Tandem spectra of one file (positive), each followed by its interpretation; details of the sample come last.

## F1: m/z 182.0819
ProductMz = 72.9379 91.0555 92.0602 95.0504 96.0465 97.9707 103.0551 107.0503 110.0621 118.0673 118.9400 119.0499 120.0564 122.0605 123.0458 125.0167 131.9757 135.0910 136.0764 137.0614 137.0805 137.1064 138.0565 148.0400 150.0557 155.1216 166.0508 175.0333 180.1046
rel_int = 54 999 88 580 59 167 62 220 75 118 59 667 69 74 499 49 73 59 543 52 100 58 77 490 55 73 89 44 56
assignment = - [C7H7+ loss of C2H5NO3] - [C6H7O+ loss of C3H5NO2] - - - [C7H7O+ loss of C2H5NO2] - - - [C8H7O+ loss of CH5NO2] - - - - - - [C8H10NO+ loss of CH2O2] - - - - - - - - - -
-> C9H11NO3, [M+H]+: Tyrosine or an isomer (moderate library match). NC(Cc1ccc(O)cc1)C(=O)O. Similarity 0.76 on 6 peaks. It comes off at 0.4 min.

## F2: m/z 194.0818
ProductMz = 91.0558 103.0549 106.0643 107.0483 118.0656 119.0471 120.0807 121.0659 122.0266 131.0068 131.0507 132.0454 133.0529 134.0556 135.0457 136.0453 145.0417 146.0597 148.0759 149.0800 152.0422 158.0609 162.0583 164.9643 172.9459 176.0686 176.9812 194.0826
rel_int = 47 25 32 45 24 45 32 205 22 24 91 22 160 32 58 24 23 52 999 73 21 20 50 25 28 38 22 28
assignment = [C7H7+] - - [C7H7O+ loss of C3H5NO2] - - - [C8H9O+ loss of C2H3NO2] - - [C9H7O+ loss of CH5NO2] - - - [C8H7O2+ loss of C2H5NO] - - [C9H8NO+ loss of CH4O2] [C9H10NO+ loss of CH2O2] - - - - - - - - [C10H12NO3+ precursor]
-> Ion C10H12NO3+, likely [M+H]+ of C10H11NO3; structure open. It comes off at 0.4 min.
Candidates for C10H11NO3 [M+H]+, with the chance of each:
  7-hydroxy-1,2,3,4-tetrahydroisoquinoline-3-carboxylic acid, O=C(O)C1Cc2ccc(O)cc2CN1 (0.09)
  6-hydroxy-1,2,3,4-tetrahydroisoquinoline-3-carboxylic acid, O=C(O)C1Cc2cc(O)ccc2CN1 (0.05)
  8-hydroxy-1,2,3,4-tetrahydroisoquinoline-3-carboxylic acid, O=C(O)C1Cc2cccc(O)c2CN1 (0.04)
  other (0.82)

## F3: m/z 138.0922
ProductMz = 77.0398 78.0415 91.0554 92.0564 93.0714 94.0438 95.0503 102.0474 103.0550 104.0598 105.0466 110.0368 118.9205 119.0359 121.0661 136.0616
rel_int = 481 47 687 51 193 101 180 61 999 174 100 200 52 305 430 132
assignment = [C6H5+ loss of C2H7NO] - [C7H7+ loss of CH5NO] - [C7H9+ loss of CH3NO] - [C6H7O+ loss of C2H5N] - [C8H7+ loss of H2O + NH3] - - - - - [C8H9O+ loss of NH3] -
-> Tentative: Tyramine (C8H11NO, [M+H]+), NCCc1ccc(O)cc1, or a close isomer. Belongs to Benzenoids / Benzene and substituted derivatives. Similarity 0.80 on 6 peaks. It comes off at 0.4 min.

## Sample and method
Organism or sample type: Ceratotherium simum simum
Instrument: maXis
Preparation in this study: Fecal extracts from a standard methanol extraction; C18 reversed-phase UHPLC with positive-mode LC-MS/MS on a Bruker maXis Impact.
Study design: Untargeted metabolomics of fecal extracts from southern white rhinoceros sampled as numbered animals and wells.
Material: feces
Method: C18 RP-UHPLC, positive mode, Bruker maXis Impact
Extract: methanol
Title: SD Zoo - TheWilds - Maxis
Accession: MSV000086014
